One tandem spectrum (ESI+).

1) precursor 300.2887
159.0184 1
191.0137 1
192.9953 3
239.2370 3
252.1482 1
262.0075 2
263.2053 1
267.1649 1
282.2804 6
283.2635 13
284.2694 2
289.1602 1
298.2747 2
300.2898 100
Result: The ion is C18H38NO2+. Eluted at 7.4 min.
Assigned peaks: 239.2370: C16H31O+ | 282.2804: C18H36NO+ | 283.2635: C18H35O2+ | 300.2898: precursor
Chance of each structure for C18H37NO2 [M+H]+: 0.10 Palmitoylethanolamide, CCCCCCCCCCCCCCCC(=O)NCCO | 0.90 none of these

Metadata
Source: Cyanobacteria
MS platform: maXis
Preparation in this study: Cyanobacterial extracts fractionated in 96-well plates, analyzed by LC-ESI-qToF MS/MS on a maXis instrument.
Run details: method: LC-ESI-qToF MS/MS, maXis
Data set: Cyanobacteria
